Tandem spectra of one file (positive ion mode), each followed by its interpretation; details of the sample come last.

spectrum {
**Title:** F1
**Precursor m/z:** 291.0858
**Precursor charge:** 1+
- 139.0392|100 <C7H7O3+ (loss of C8H8O3)>
- 123.0442|50 <C7H7O2+ (loss of C8H8O4)>
- 147.0443|23 <C9H7O2+ (loss of C6H8O4)>
- 259.1158|17
- 165.0549|16 <C9H9O3+ (loss of C6H6O3)>
- 207.0655|13 <C11H11O4+ (loss of C4H4O2)>
- 161.0604|6 <C10H9O2+ (loss of C5H6O4)>
- 291.0864|6 <C15H15O6+ precursor>
- 119.0495|4 <C8H7O+ (loss of C7H8O5)>
- 179.0708|4 <C10H11O3+ (loss of C5H4O3)>
- 95.0493|2 <C6H7O+ (loss of C9H8O5)>
- 151.0393|2 <C8H7O3+ (loss of C7H8O3)>
- 163.0392|2 <C9H7O3+ (loss of C6H8O3)>
}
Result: [M+H]+ of epicatechin (C15H14O6); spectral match. Oc1cc(O)c2c(c1)OC(c1ccc(O)c(O)c1)C(O)C2 The isomer 3`,4,4`,5,7-Pentahydroxyflavan (Oc1cc(O)c2c(c1)OC(c1ccc(O)c(O)c1)CC2O) fits about as well. Eluted at 1.2 min.

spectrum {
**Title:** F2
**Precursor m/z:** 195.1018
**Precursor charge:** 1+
- 195.1019|100 <C11H15O3+ precursor>
- 149.0964|49 <C10H13O+ (loss of CH2O2)>
- 107.0857|46 <C8H11+ (loss of C3H4O3)>
- 177.0912|42 <C11H13O2+ (loss of H2O)>
- 135.0806|36 <C9H11O+ (loss of C2H4O2)>
- 131.0857|31 <C10H11+ (loss of CH2O2 + H2O)>
- 121.1013|12
- 153.0912|12 <C9H13O2+ (loss of C2H2O)>
- 105.0701|11 <C8H9+ (loss of C3H6O3)>
- 133.1014|11 <C10H13+ (loss of CH2O3)>
- 93.0701|9 <C7H9+ (loss of C4H6O3)>
- 121.0651|7 <C8H9O+ (loss of C3H6O2)>
- 91.0544|7 <C7H7+ (loss of C4H8O3)>
- 149.0601|6 <C9H9O2+ (loss of C2H6O)>
}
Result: Ion formula C11H15O3+; adduct and structure open. Estimated probability 1.00. Eluted at 1.1 min.

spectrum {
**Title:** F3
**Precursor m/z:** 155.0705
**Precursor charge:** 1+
- 109.0650|100 <C7H9O+ (loss of CH2O2)>
- 155.0705|78 <C8H11O3+ precursor>
- 97.0649|63 <C6H9O+ (loss of C2H2O2)>
- 81.0701|59 <C6H9+ (loss of C2H2O3)>
- 111.0442|53 <C6H7O2+ (loss of C2H4O)>
- 99.0442|46 <C5H7O2+ (loss of C3H4O)>
- 95.0856|37
- 95.0493|34 <C6H7O+ (loss of C2H4O2)>
- 111.0805|30 <C7H11O+ (loss of CO2)>
- 137.0599|26 <C8H9O2+ (loss of H2O)>
- 109.1013|22
- 93.0700|21 <C7H9+ (loss of CH2O3)>
- 137.0962|20
- 85.0650|19 <C5H9O+ (loss of C3H2O2)>
}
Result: Ion formula C8H11O3+; adduct and structure open. Estimated probability 0.99. Eluted at 1.2 min.

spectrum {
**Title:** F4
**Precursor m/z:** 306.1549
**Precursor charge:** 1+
- 185.0811|100 <C9H13O4+ (loss of C4H11NO3)>
- 127.0392|93 <C6H7O3+ (loss of C7H17NO4)>
- 167.0706|69 <C9H11O3+ (loss of C4H13NO4)>
- 225.1126|39 <C12H17O4+ (loss of CH7NO3)>
- 137.0965|29 <C9H13O+ (loss of C4H11NO6)>
- 145.0495|29 <C6H9O4+ (loss of C7H15NO3)>
- 243.1229|28 <C12H19O5+ (loss of CH5NO2)>
- 83.0493|26 <C5H7O+>
- 97.0650|25 <C6H9O+>
- 179.1068|24 <C11H15O2+ (loss of C2H9NO5)>
- 165.0918|21 <C10H13O2+ (loss of C3H11NO5)>
- 123.0807|19
- 139.0755|17 <C8H11O2+ (loss of C5H13NO5)>
- 169.0861|16 <C9H13O3+ (loss of C4H11NO4)>
}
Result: C13H24NO7+; most likely C13H20O7 as [M+NH4]+. No structure assigned. Estimated probability 0.94. Eluted at 1.2 min.

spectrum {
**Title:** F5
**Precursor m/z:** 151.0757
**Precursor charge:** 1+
- 151.0756|100 <C9H11O2+ precursor>
- 105.0701|86 <C8H9+ (loss of CH2O2)>
- 123.0806|81
- 109.0650|63 <C7H9O+ (loss of C2H2O)>
- 133.0649|55 <C9H9O+ (loss of H2O)>
- 95.0857|46 <C7H11+ (loss of C2O2)>
- 95.0493|22 <C6H7O+ (loss of C3H4O)>
- 81.0702|18 <C6H9+ (loss of C3H2O2)>
- 93.0701|17 <C7H9+ (loss of C2H2O2)>
- 107.0857|17 <C8H11+ (loss of CO2)>
- 79.0546|15 <C6H7+ (loss of C3H4O2)>
- 91.0544|12 <C7H7+ (loss of C2H4O2)>
- 81.0339|8 <C5H5O+ (loss of C4H6O)>
- 109.1015|6
}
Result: Ion formula C9H11O2+; adduct and structure open. Estimated probability 1.00. Eluted at 1.1 min.

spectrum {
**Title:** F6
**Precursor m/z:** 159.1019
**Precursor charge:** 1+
- 113.0598|100 <C6H9O2+ (loss of C2H6O)>
- 95.0493|36 <C6H7O+ (loss of C2H8O2)>
- 141.0547|18
- 131.0856|16
- 85.0479|15
- 84.0446|13
- 97.0649|12 <C6H9O+ (loss of C2H6O2)>
- 99.0806|10 <C6H11O+ (loss of C2H4O2)>
- 128.9512|8
- 99.0441|5 <C5H7O2+ (loss of C3H8O)>
- 91.0543|5 <C7H7+ (loss of CH8O3)>
- 81.0701|4 <C6H9+ (loss of C2H6O3)>
- 135.9456|4
- 85.0649|4 <C5H9O+ (loss of C3H6O2)>
}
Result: C8H15O3+; most likely C8H14O3 as [M+H]+. No structure assigned. Estimated probability 0.96. Eluted at 1.1 min.

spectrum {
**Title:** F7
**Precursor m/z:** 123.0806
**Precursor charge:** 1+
- 123.0806|100
- 95.0857|36 <C7H11+ (loss of CO)>
- 81.0702|13 <C6H9+ (loss of C2H2O)>
- 93.0700|7 <C7H9+ (loss of CH2O)>
- 95.0493|7 <C6H7O+ (loss of C2H4)>
- 79.0545|5 <C6H7+ (loss of C2H4O)>
- 105.0700|5 <C8H9+ (loss of H2O)>
- 108.0571|2
- 91.0544|1
- 81.0338|1
}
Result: Ion formula C8H11O+; adduct and structure open. Estimated probability 1.00. Eluted at 1.1 min.

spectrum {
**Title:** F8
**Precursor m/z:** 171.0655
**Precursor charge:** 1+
- 135.0442|100 <C8H7O2+ (loss of 2 H2O)>
- 125.0599|80 <C7H9O2+ (loss of CH2O2)>
- 79.0545|50 <C6H7+ (loss of C2H4O4)>
- 107.0493|47 <C7H7O+ (loss of CH2O2 + H2O)>
- 153.0549|37 <C8H9O3+ (loss of H2O)>
- 171.0654|35 <C8H11O4+ precursor>
- 97.0649|20 <C6H9O+ (loss of C2H2O3)>
- 111.0442|19 <C6H7O2+ (loss of C2H4O2)>
- 109.0650|15 <C7H9O+ (loss of CH2O3)>
- 81.0702|14 <C6H9+ (loss of C2H2O4)>
- 95.0493|7 <C6H7O+ (loss of C2H4O3)>
- 97.0286|6 <C5H5O2+ (loss of C3H6O2)>
- 77.0389|5 <C6H5+ (loss of C2H6O4)>
- 83.0494|5 <C5H7O+ (loss of C3H4O3)>
}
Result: C8H11O4+; most likely C8H10O4 as [M+H]+. No structure assigned. Estimated probability 0.79. Eluted at 1.1 min.

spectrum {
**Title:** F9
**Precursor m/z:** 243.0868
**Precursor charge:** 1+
- 155.0705|100 <C8H11O3+ (loss of C3H4O3)>
- 140.0470|97 <C7H8O3+•>
- 181.0498|88 <C9H9O4+ (loss of C2H6O2)>
- 207.0654|35 <C11H11O4+ (loss of 2 H2O)>
- 137.0599|32 <C8H9O2+ (loss of C3H6O4)>
- 165.0549|28 <C9H9O3+ (loss of C2H6O3)>
- 193.0500|27 <C10H9O4+ (loss of CH6O2)>
- 109.0649|22 <C7H9O+ (loss of C4H6O5)>
- 123.0442|21 <C7H7O2+ (loss of C4H8O4)>
- 243.0865|20 <C11H15O6+ precursor>
- 180.0420|20 <C9H8O4+•>
- 195.0653|19 <C10H11O4+ (loss of CH4O2)>
- 179.0706|19 <C10H11O3+ (loss of CH2O2 + H2O)>
- 225.0763|19 <C11H13O5+ (loss of H2O)>
}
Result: Ion formula C11H15O6+; adduct and structure open. Likely class: Organooxygen compounds. Estimated probability 1.00. Eluted at 1.2 min.

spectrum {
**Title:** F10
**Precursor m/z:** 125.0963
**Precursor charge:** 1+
- 125.0963|100 <C8H13O+ precursor>
- 97.0650|64 <C6H9O+ (loss of C2H4)>
- 107.0857|54 <C8H11+ (loss of H2O)>
- 83.0494|42 <C5H7O+ (loss of C3H6)>
- 79.0546|40 <C6H7+ (loss of C2H6O)>
- 81.0702|21 <C6H9+ (loss of C2H4O)>
- 107.0493|7
- 91.0544|6 <C7H7+ (loss of CH6O)>
- 95.0493|5 <C6H7O+ (loss of C2H6)>
- 105.0701|5
- 83.0858|3 <C6H11+ (loss of C2H2O)>
- 109.0649|3 <C7H9O+ (loss of CH4)>
- 97.1012|3 <C7H13+ (loss of CO)>
- 97.0285|2
}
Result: Ion formula C8H13O+; adduct and structure open. Likely class: Organooxygen compounds. May be an in-source fragment. Estimated probability 1.00. Eluted at 1.1 min.

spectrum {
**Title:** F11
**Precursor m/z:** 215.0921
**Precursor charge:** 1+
- 169.0863|100 <C9H13O3+ (loss of CH2O2)>
- 109.0650|49 <C7H9O+ (loss of C3H6O4)>
- 123.0806|37
- 111.0442|31 <C6H7O2+ (loss of C4H8O3)>
- 151.0757|28 <C9H11O2+ (loss of CH2O2 + H2O)>
- 179.0706|28 <C10H11O3+ (loss of 2 H2O)>
- 197.0809|23 <C10H13O4+ (loss of H2O)>
- 127.0755|21 <C7H11O2+ (loss of C3H4O3)>
- 137.0600|18 <C8H9O2+ (loss of C2H6O3)>
- 215.0911|14 <C10H15O5+ precursor>
- 111.0806|13 <C7H11O+ (loss of C3H4O4)>
- 141.0912|11 <C8H13O2+ (loss of C2H2O3)>
- 81.0702|11 <C6H9+ (loss of C4H6O5)>
- 155.0705|10 <C8H11O3+ (loss of C2H4O2)>
}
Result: Ion formula C10H15O5+; adduct and structure open. Estimated probability 0.99. Eluted at 1.1 min.

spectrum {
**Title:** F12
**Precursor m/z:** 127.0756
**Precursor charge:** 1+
- 81.0702|100 <C6H9+ (loss of CH2O2)>
- 109.0650|65 <C7H9O+ (loss of H2O)>
- 127.0755|46 <C7H11O2+ precursor>
- 85.0650|28 <C5H9O+ (loss of C2H2O)>
- 79.0545|23 <C6H7+ (loss of CH4O2)>
- 83.0494|18 <C5H7O+ (loss of C2H4O)>
- 85.0286|14 <C4H5O2+ (loss of C3H6)>
- 109.0286|10
- 99.0442|9 <C5H7O2+ (loss of C2H4)>
- 81.0338|7 <C5H5O+ (loss of C2H6O)>
- 99.0805|6 <C6H11O+ (loss of CO)>
}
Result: Ion formula C7H11O2+; adduct and structure open. Estimated probability 1.00. Eluted at 1.2 min.

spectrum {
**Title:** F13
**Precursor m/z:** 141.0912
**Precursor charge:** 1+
- 97.0650|100 <C6H9O+ (loss of C2H4O)>
- 95.0857|49 <C7H11+ (loss of CH2O2)>
- 81.0702|32 <C6H9+ (loss of C2H4O2)>
- 123.0806|28
- 141.0912|23 <C8H13O2+ precursor>
- 95.0493|21 <C6H7O+ (loss of C2H6O)>
- 85.0287|18 <C4H5O2+ (loss of C4H8)>
- 99.0807|8 <C6H11O+ (loss of C2H2O)>
- 113.0963|7 <C7H13O+ (loss of CO)>
- 79.0546|5 <C6H7+ (loss of C2H6O2)>
- 113.0598|5 <C6H9O2+ (loss of C2H4)>
- 99.0442|4
- 123.0443|4
- 93.0701|3
}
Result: Ion formula C8H13O2+; adduct and structure open. Estimated probability 1.00. Eluted at 1.2 min.
Possible structures (probability): 3-(oxan-2-yl)propanoic acid, O=C(O)CCC1CCCCO1 as [M+H-H2O]+, p=0.22; Dimedone, CC1(C)CC(=O)CC(=O)C1 as [M+H]+, p=0.10; 5-(1-hydroxy-2-methylpropyl)oxolan-2-one, CC(C)C(O)C1CCC(=O)O1 as [M+H-H2O]+, p=0.06; something else, p=0.62

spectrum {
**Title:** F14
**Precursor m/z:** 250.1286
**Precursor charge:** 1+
- 169.0862|100 <C9H13O3+ (loss of CH7NO3)>
- 109.0650|65 <C7H9O+ (loss of C3H11NO5)>
- 127.0757|15 <C7H11O2+ (loss of C3H9NO4)>
- 187.0967|15 <C9H15O4+ (loss of CH5NO2)>
- 123.0806|14
- 204.1388|13
- 232.1336|12
- 215.0923|8 <C10H15O5+ (loss of H2O + NH3)>
- 233.1021|7 <C10H17O6+ (loss of NH3)>
- 141.0912|7 <C8H13O2+ (loss of C2H7NO4)>
- 145.0863|6 <C7H13O3+ (loss of C3H7NO3)>
- 111.0443|5 <C6H7O2+ (loss of C4H13NO4)>
- 81.0699|4 <C6H9+ (loss of C4H11NO6)>
- 162.1273|4
}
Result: Ion formula C10H20NO6+; adduct and structure open. Estimated probability 1.00. Eluted at 1.2 min.

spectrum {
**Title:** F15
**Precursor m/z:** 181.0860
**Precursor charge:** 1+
- 181.0861|100 <C10H13O3+ precursor>
- 135.0806|48 <C9H11O+ (loss of CH2O2)>
- 163.0756|35 <C10H11O2+ (loss of H2O)>
- 121.0650|30 <C8H9O+ (loss of C2H4O2)>
- 93.0701|27 <C7H9+ (loss of C3H4O3)>
- 99.0442|21 <C5H7O2+ (loss of C5H6O)>
- 95.0493|17 <C6H7O+ (loss of C4H6O2)>
- 139.0755|14 <C8H11O2+ (loss of C2H2O)>
- 107.0857|13 <C8H11+ (loss of C2H2O3)>
- 123.0442|12 <C7H7O2+ (loss of C3H6O)>
- 91.0544|10 <C7H7+ (loss of C3H6O3)>
- 166.0627|9 <C9H10O3+•>
- 153.0913|9 <C9H13O2+ (loss of CO)>
- 111.0806|7 <C7H11O+ (loss of C3H2O2)>
}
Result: Ion formula C10H13O3+; adduct and structure open. Estimated probability 1.00. Eluted at 1.2 min.

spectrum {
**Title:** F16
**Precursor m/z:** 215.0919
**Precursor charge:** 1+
- 109.0650|100 <C7H9O+ (loss of C3H6O4)>
- 169.0862|81 <C9H13O3+ (loss of CH2O2)>
- 81.0702|71 <C6H9+ (loss of C4H6O5)>
- 179.0706|56 <C10H11O3+ (loss of 2 H2O)>
- 151.0757|42 <C9H11O2+ (loss of CH2O2 + H2O)>
- 123.0806|41
- 197.0811|34 <C10H13O4+ (loss of H2O)>
- 137.0600|33 <C8H9O2+ (loss of C2H6O3)>
- 111.0442|27 <C6H7O2+ (loss of C4H8O3)>
- 127.0756|23 <C7H11O2+ (loss of C3H4O3)>
- 155.0705|23 <C8H11O3+ (loss of C2H4O2)>
- 215.0912|19 <C10H15O5+ precursor>
- 111.0806|18 <C7H11O+ (loss of C3H4O4)>
- 107.0856|12 <C8H11+ (loss of C2H4O5)>
}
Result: Ion formula C10H15O5+; adduct and structure open. Estimated probability 1.00. Eluted at 1.2 min.

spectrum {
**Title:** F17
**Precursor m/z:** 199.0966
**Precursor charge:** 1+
- 181.0861|100 <C10H13O3+ (loss of H2O)>
- 95.0493|49 <C6H7O+ (loss of C4H8O3)>
- 121.0650|27 <C8H9O+ (loss of C2H6O3)>
- 93.0701|24 <C7H9+ (loss of C3H6O4)>
- 153.0914|23 <C9H13O2+ (loss of CH2O2)>
- 139.0756|22 <C8H11O2+ (loss of C2H4O2)>
- 135.0806|21 <C9H11O+ (loss of CH2O2 + H2O)>
- 166.0628|16
- 111.0806|16 <C7H11O+ (loss of C3H4O3)>
- 199.0956|15 <C10H15O4+ precursor>
- 109.0650|14 <C7H9O+ (loss of C3H6O3)>
- 97.0649|13 <C6H9O+ (loss of C4H6O3)>
- 163.0756|11 <C10H11O2+ (loss of 2 H2O)>
- 91.0544|11 <C7H7+ (loss of C3H8O4)>
}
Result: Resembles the [M+H]+ spectrum of 7,8-dihydroxy-3,5,7-trimethyl-8,8a-dihydro-1H-isochromen-6(7H)-one (CC1=CC2=C(C)C(=O)C(C)(O)C(O)C2CO1, m/z 225.1121); the precursor differs by -C2H2. That gives C10H14O4 ([M+H]+). The formula is firmer than the structure. Eluted at 1.1 min.

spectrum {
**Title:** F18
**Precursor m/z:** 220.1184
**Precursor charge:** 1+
- 97.0650|100 <C6H9O+ (loss of C3H9NO4)>
- 185.0814|97 <C9H13O4+ (loss of H2O + NH3)>
- 174.0910|54
- 202.1227|54
- 167.0709|52 <C9H11O3+ (loss of 2 H2O + NH3)>
- 115.0753|49 <C6H11O2+ (loss of C3H7NO3)>
- 91.0545|43 <C7H7+ (loss of C2H11NO5)>
- 85.0650|40 <C5H9O+ (loss of C4H9NO4)>
- 158.1183|35 <C8H16NO2+ (loss of CH2O3)>
- 134.0961|30
}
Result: Ion formula C9H18NO5+; adduct and structure open. Estimated probability 0.99. Eluted at 1.2 min.

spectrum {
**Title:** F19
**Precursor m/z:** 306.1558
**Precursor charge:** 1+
- 127.0391|100 <C6H7O3+ (loss of C7H17NO4)>
- 185.0812|98 <C9H13O4+ (loss of C4H11NO3)>
- 167.0705|58 <C9H11O3+ (loss of C4H13NO4)>
- 145.0497|49 <C6H9O4+ (loss of C7H15NO3)>
- 83.0494|29 <C5H7O+>
- 225.1125|24 <C12H17O4+ (loss of CH7NO3)>
- 243.1227|23 <C12H19O5+ (loss of CH5NO2)>
- 169.0863|21 <C9H13O3+ (loss of C4H11NO4)>
- 97.0650|17 <C6H9O+>
- 137.0961|16 <C9H13O+ (loss of C4H11NO6)>
- 207.1018|16 <C12H15O3+ (loss of CH9NO4)>
- 139.0755|16 <C8H11O2+ (loss of C5H13NO5)>
- 109.0651|15 <C7H9O+ (loss of C6H15NO6)>
- 289.1282|14 <C13H21O7+ (loss of NH3)>
}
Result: C13H24NO7+; most likely C13H20O7 as [M+NH4]+. No structure assigned. Estimated probability 0.94. Eluted at 1.1 min.

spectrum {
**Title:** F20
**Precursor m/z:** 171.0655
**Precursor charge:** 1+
- 125.0599|100 <C7H9O2+ (loss of CH2O2)>
- 135.0443|96 <C8H7O2+ (loss of 2 H2O)>
- 111.0443|84 <C6H7O2+ (loss of C2H4O2)>
- 153.0549|70 <C8H9O3+ (loss of H2O)>
- 79.0546|47 <C6H7+ (loss of C2H4O4)>
- 107.0493|44 <C7H7O+ (loss of CH2O2 + H2O)>
- 171.0655|35 <C8H11O4+ precursor>
- 97.0650|18 <C6H9O+ (loss of C2H2O3)>
- 81.0702|14 <C6H9+ (loss of C2H2O4)>
- 109.0650|13 <C7H9O+ (loss of CH2O3)>
- 95.0493|7 <C6H7O+ (loss of C2H4O3)>
- 97.0286|5 <C5H5O2+ (loss of C3H6O2)>
- 77.0389|5 <C6H5+ (loss of C2H6O4)>
- 83.0494|4 <C5H7O+ (loss of C3H4O3)>
}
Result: C8H11O4+; most likely C8H10O4 as [M+H]+. No structure assigned. Estimated probability 0.79. Eluted at 1.2 min.

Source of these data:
Species named by the depositors: Homo sapiens
Acquired on: Q Exactive
Sample metadata: setting: house; material: surface swab; extract: ethanol
Project: Homechem LCMS data
